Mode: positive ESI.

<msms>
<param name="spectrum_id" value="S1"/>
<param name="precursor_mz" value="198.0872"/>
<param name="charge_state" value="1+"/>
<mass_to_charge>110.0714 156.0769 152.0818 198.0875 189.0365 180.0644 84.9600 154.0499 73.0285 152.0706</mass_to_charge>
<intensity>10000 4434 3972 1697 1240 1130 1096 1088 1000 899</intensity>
<ann>"C5H8N3+ loss of C3H4O3" "C6H10N3O2+ loss of C2H2O" "C7H10N3O+ loss of CH2O2" "C8H12N3O3+ (precursor)" "" "" "" "" "" ""</ann>
</msms>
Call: Tentative: N-Acetylhistidine (C8H11N3O3, [M+H]+), CC(=O)NC(Cc1c[nH]cn1)C(=O)O, or a close isomer. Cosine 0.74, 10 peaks. RT 0.3 min.

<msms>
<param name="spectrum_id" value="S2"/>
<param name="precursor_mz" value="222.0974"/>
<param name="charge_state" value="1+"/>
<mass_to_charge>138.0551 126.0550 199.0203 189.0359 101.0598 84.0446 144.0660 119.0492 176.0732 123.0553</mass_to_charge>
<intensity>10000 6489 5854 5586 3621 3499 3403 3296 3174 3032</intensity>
<ann>"C7H8NO2+ loss of CH8O4" "C6H8NO2+ loss of C2H8O4" "" "" "C5H9O2+ loss of C3H7NO4" "C4H6NO+ loss of C4H10O5" "C6H10NO3+ loss of C2H6O3" "" "" ""</ann>
</msms>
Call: The ion is C8H16NO6+. Estimated probability 0.99. RT 0.3 min.
Chance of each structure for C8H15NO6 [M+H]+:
  N-acetylglucosamine, CC(=O)NC1C(O)OC(CO)C(O)C1O: 22%
  N-Acetyl-D-Mannosamine, CC(=O)NC(C=O)C(O)C(O)C(O)CO: 14%
  N-Acetyl-glucopyranosylamine, CC(=O)NC1OC(CO)C(O)C(O)C1O: 5%
  not listed: 59%

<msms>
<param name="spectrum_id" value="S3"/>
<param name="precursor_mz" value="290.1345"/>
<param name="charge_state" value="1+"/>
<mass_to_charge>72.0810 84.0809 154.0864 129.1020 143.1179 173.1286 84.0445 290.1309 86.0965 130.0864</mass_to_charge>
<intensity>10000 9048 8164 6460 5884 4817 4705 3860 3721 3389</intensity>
<ann>"C4H10N+" "C5H10N+" "C8H12NO2+ loss of C3H8N2O4" "C6H13N2O+ loss of C5H7NO5" "C7H15N2O+ loss of C4H5NO5" "C8H17N2O2+ loss of C3H3NO4" "C4H6NO+" "" "C5H12N+" "C6H12NO2+ loss of C5H8N2O4"</ann>
</msms>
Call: The ion is C11H20N3O6+. Estimated probability 1.00. RT 0.4 min.

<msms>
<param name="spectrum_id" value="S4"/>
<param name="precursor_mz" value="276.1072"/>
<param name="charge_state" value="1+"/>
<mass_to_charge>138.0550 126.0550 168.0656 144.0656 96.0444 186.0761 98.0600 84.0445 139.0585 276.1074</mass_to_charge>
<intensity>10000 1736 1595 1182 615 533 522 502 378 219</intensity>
<ann>"C7H8NO2+ loss of C4H10O5" "C6H8NO2+ loss of C5H10O5" "C8H10NO3+ loss of C3H8O4" "C6H10NO3+ loss of C5H8O4" "C5H6NO+ loss of C6H12O6" "C8H12NO4+ loss of C3H6O3" "C5H8NO+ loss of C6H10O6" "C4H6NO+ loss of C7H12O6" "" "C11H18NO7+ (precursor)"</ann>
</msms>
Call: The ion is C11H18NO7+. Estimated probability 1.00. RT 0.4 min.

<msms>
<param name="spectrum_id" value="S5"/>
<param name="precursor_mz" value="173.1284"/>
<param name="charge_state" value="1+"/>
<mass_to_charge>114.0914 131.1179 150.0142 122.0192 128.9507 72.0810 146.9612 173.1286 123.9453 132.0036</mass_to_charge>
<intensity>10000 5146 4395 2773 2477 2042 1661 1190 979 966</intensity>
<ann>"C6H12NO+ from *CCCCNC(C)=O" "C6H15N2O+ loss of C2H2O" "" "" "" "C4H10N+ loss of C4H7NO2" "" "C8H17N2O2+ (precursor)" "" ""</ann>
</msms>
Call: [M+H]+, C8H16N2O2, CC(=O)NCCCCNC(C)=O, N-(4-acetamidobutyl)acetamide [level 2]. RT 0.5 min.

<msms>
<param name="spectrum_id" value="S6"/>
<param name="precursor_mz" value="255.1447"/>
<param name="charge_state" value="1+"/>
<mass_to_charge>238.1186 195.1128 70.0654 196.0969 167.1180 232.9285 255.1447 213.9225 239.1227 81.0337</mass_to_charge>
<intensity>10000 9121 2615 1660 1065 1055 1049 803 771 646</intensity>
<ann>"C11H16N3O3+ loss of NH3" "C10H15N2O2+ loss of CH4N2O" "C4H8N+ loss of C7H11N3O3" "C10H14NO3+ loss of CH5N3" "C9H15N2O+ loss of C2H4N2O2" "" "C11H19N4O3+ (precursor)" "" "" "C5H5O+ loss of C6H14N4O2"</ann>
</msms>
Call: Ion C11H19N4O3+, likely [M+H]+ of C11H18N4O3; structure open. Estimated probability 0.78. RT 0.5 min.
Chance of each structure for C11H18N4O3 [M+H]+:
  NC(=O)NCCCC1NC(=O)C2CCCN2C1=O (in silico): 20%
  not listed: 80%

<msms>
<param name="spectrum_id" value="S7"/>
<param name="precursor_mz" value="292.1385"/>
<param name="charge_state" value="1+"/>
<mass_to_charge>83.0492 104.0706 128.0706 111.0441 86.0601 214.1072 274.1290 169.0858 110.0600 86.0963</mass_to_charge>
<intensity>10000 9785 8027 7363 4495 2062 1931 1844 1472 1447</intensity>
<ann>"C5H7O+" "C4H10NO2+ loss of C8H12O5" "C6H10NO2+ loss of C6H12O5" "C6H7O2+ loss of C6H15NO5" "C4H8NO+" "C10H16NO4+ loss of C2H6O3" "C12H20NO6+ loss of H2O" "C9H13O3+ loss of C3H9NO4" "C6H8NO+ loss of C6H14O6" "C5H12N+"</ann>
</msms>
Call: Ion C12H22NO7+, likely [M+H]+ of C12H21NO7; structure open. Estimated probability 0.95. RT 0.5 min.

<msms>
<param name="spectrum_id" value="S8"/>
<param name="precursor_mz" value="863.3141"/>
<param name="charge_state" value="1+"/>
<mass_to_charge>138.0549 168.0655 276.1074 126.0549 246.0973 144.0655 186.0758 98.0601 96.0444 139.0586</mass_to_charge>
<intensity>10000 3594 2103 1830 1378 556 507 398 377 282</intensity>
<ann>"C7H8NO2+" "C8H10NO3+" "C11H18NO7+" "C6H8NO2+" "C10H16NO6+" "C6H10NO3+" "C8H12NO4+" "" "" ""</ann>
</msms>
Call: The ion is C33H55N2O24+. Class: Organooxygen compounds. Estimated probability 0.92. RT 0.6 min.

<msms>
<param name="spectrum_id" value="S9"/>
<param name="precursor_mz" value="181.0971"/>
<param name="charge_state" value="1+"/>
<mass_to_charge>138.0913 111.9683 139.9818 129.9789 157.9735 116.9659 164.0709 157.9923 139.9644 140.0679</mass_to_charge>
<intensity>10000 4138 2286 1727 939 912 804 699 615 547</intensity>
<ann>"C8H12NO+ loss of HNCO" "" "" "" "" "" "C9H10NO2+ loss of NH3" "" "" ""</ann>
</msms>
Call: The ion is C9H13N2O2+. Estimated probability 0.98. RT 0.7 min.

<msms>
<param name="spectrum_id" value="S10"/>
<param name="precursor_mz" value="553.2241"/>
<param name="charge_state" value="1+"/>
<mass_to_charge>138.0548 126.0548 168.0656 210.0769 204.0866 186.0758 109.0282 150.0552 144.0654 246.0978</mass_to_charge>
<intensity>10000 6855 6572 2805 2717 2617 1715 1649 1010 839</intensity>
<ann>"C7H8NO2+" "C6H8NO2+" "C8H10NO3+" "C10H12NO4+" "C8H14NO5+" "C8H12NO4+" "C6H5O2+" "C8H8NO2+" "C6H10NO3+" "C10H16NO6+"</ann>
</msms>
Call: The ion is C22H37N2O14+. Class: Organooxygen compounds. Estimated probability 0.97. RT 0.7 min.

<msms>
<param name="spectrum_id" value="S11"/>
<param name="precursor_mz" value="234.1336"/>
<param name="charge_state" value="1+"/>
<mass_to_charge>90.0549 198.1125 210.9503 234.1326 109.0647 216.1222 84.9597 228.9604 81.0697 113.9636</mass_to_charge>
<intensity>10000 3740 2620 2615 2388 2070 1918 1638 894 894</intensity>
<ann>"C3H8NO2+ loss of C7H12O3" "C10H16NO3+ loss of 2 H2O" "" "C10H20NO5+ (precursor)" "C7H9O+ loss of C3H11NO4" "C10H18NO4+ loss of H2O" "" "" "C6H9+ loss of C4H11NO5" ""</ann>
</msms>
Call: Ion C10H20NO5+, likely [M+H]+ of C10H19NO5; structure open. Estimated probability 0.96. RT 1.1 min.
Chance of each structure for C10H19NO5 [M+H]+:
  CC(O)C(C)(C)C(O)C(=O)NCCC(=O)O: 33%
  not listed: 67%

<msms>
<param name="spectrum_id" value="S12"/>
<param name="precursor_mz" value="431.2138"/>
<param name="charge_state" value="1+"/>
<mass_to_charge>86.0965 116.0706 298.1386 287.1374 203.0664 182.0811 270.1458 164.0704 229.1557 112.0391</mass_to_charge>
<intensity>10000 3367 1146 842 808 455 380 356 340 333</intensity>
<ann>"C5H12N+" "C5H10NO2+" "C13H20N3O5+ loss of C5H11NO3" "" "C7H11N2O5+" "C9H12NO3+" "" "" "" ""</ann>
</msms>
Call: Ion C18H31N4O8+, likely [M+H]+ of C18H30N4O8; structure open. Estimated probability 0.94. RT 2.1 min.
Chance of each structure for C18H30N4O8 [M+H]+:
  CC(C)CC(NC(=O)C(CC(=O)O)NC(=O)C(N)CO)C(=O)N1CCCC1C(=O)O (in silico): 5%
  CC(C)CC(NC(=O)C(CO)NC(=O)C(N)CC(=O)O)C(=O)N1CCCC1C(=O)O (in silico): 4%
  CCC(C)C(NC(=O)C(CO)NC(=O)C(N)CC(=O)O)C(=O)N1CCCC1C(=O)O (in silico): 4%
  CCC(C)C(NC(=O)C(CC(=O)O)NC(=O)C(N)CO)C(=O)N1CCCC1C(=O)O (in silico): 3%
  not listed: 84%

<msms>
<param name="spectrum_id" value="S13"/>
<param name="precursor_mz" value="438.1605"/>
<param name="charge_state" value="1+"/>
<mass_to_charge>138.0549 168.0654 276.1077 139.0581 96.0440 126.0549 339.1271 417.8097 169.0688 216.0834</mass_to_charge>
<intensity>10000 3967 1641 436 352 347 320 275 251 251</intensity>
<ann>"C7H8NO2+" "C8H10NO3+" "C11H18NO7+ loss of C6H10O5" "" "" "" "" "" "" ""</ann>
</msms>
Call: The ion is C17H28NO12+. Estimated probability 1.00. RT 2.1 min.

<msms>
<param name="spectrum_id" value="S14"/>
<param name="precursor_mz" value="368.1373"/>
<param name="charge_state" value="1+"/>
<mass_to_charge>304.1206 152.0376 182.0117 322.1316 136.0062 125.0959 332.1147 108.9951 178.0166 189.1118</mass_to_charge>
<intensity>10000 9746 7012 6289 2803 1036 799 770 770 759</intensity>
<ann>"C13H22NO5S+ loss of CH2O2 + H2O" "C4H10NO3S+" "C4H8NO5S+ loss of C10H18O3" "C13H24NO6S+ loss of CH2O2" "C3H6NO3S+" "C8H13O+" "C14H22NO6S+ loss of 2 H2O" "C2H5O3S+" "C5H8NO4S+ loss of C9H18O4" "C9H17O4+ loss of C5H9NO4S"</ann>
</msms>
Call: Ion C14H26NO8S+, likely [M+H]+ of C14H25NO8S; structure open. Estimated probability 0.96. RT 2.1 min.
Chance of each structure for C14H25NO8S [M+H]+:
  O=C(O)CCCCCCCC(=O)CC(NCCS(=O)(=O)O)C(=O)O (in silico): 16%
  not listed: 84%

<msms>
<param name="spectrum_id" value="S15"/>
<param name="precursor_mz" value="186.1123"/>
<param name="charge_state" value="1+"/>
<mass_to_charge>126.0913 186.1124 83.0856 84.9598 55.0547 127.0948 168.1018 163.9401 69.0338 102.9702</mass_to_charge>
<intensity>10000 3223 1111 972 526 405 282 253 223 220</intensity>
<ann>"C7H12NO+ loss of C2H4O2" "C9H16NO3+ (precursor)" "C6H11+ loss of C3H5NO3" "" "C4H7+ loss of C5H9NO3" "" "" "" "" ""</ann>
</msms>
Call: Ion C9H16NO3+, likely [M+H]+ of C9H15NO3; structure open. Estimated probability 0.93. RT 2.6 min.

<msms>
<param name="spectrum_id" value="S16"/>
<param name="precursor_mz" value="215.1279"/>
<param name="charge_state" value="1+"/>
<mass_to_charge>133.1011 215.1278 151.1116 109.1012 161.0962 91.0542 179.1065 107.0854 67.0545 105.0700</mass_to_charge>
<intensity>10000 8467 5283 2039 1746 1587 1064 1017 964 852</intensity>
<ann>"C10H13+ loss of CH6O4" "C11H19O4+ (precursor)" "C10H15O+ loss of CH2O2 + H2O" "C8H13+ loss of C3H6O4" "C11H13O+ loss of 3 H2O" "C7H7+ loss of C4H12O4" "C11H15O2+ loss of 2 H2O" "C8H11+ loss of C3H8O4" "C5H7+ loss of C6H12O4" "C8H9+ loss of C3H10O4"</ann>
</msms>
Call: Ion C11H19O4+, likely [M+H]+ of C11H18O4; structure open. Estimated probability 0.98. RT 3.0 min.

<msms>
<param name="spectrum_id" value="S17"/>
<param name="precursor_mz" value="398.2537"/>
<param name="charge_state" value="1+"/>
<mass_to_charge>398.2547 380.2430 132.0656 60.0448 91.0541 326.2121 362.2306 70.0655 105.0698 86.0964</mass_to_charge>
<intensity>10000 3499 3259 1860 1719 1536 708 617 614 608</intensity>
<ann>"C21H36NO6+ (precursor)" "C21H34NO5+ loss of H2O" "C5H10NO3+" "C2H6NO+" "C7H7+" "C21H28NO2+ loss of H8O4" "" "C4H8N+" "C8H9+" "C5H12N+"</ann>
</msms>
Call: Ion C21H36NO6+, likely [M+H]+ of C21H35NO6; structure open. Estimated probability 0.75. RT 3.0 min.
Chance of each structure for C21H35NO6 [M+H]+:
  OCC1NC(C(O)CCCCCCC(O)C(O)Cc2ccccc2)C(O)C1O (in silico): 12%
  OCC1NC(C(O)CCCCCCCC(O)C(O)c2ccccc2)C(O)C1O (in silico): 4%
  OCC1NC(C(O)C(O)CCCCCC(O)CCc2ccccc2)C(O)C1O (in silico): 3%
  not listed: 81%

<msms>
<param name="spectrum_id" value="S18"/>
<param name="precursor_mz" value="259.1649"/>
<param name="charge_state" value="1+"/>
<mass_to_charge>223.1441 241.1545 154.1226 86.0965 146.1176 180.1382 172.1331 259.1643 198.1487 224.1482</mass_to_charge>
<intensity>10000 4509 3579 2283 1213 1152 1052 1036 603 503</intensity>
<ann>"C12H19N2O2+ loss of 2 H2O" "C12H21N2O3+ loss of H2O" "C9H16NO+ loss of C3H7NO3" "C5H12N+ loss of C7H11NO4" "C7H16NO2+ loss of C5H7NO2" "C11H18NO+ loss of CH5NO3" "C9H18NO2+ loss of C3H5NO2" "C12H23N2O4+ (precursor)" "C11H20NO2+ loss of CH3NO2" ""</ann>
</msms>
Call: Ion C12H23N2O4+, likely [M+H]+ of C12H22N2O4; structure open. Estimated probability 0.90. RT 3.1 min.

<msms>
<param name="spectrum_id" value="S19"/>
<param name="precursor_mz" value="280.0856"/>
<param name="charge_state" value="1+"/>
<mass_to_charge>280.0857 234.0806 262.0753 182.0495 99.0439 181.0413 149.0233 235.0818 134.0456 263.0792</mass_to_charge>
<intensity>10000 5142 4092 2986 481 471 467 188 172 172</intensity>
<ann>"C11H14N5O2S+ (precursor)" "C10H12N5S+ loss of CH2O2" "C11H12N5OS+ loss of H2O" "C6H8N5S+ loss of C5H6O2" "C5H7O2+ loss of C6H7N5S" "" "" "" "" ""</ann>
</msms>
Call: Ion C11H14N5O2S+, likely [M+H]+ of C11H13N5O2S; structure open. Class: Imidazopyrimidines. Estimated probability 0.98. RT 3.2 min.
Chance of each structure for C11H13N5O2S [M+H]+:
  CSc1nc(NCC=C(C)C(=O)O)c2[nH]cnc2n1 (in silico): 22%
  not listed: 78%

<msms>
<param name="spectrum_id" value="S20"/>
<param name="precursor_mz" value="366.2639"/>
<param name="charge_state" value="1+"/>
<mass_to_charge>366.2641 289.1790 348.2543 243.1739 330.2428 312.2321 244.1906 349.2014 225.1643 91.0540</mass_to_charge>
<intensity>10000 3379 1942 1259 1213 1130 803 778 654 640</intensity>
<ann>"C21H36NO4+ (precursor)" "C18H25O3+ loss of C3H11NO" "C21H34NO3+ loss of H2O" "" "C21H32NO2+ loss of 2 H2O" "C21H30NO+ loss of 3 H2O" "C13H26NO3+ loss of C8H10O" "" "" "C7H7+"</ann>
</msms>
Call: Ion C21H36NO4+, likely [M+H]+ of C21H35NO4; structure open. Estimated probability 0.81. RT 3.2 min.

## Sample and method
Organism: Mus musculus
Instrument: Q Exactive
Preparation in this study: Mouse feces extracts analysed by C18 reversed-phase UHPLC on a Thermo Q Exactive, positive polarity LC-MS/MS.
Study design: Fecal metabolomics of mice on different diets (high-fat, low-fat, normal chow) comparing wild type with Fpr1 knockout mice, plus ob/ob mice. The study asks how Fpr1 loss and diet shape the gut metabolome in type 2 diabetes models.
Material: feces
Medium: low-fat diet
Genotype: wild type
Data set: SEED - Fpr1
MassIVE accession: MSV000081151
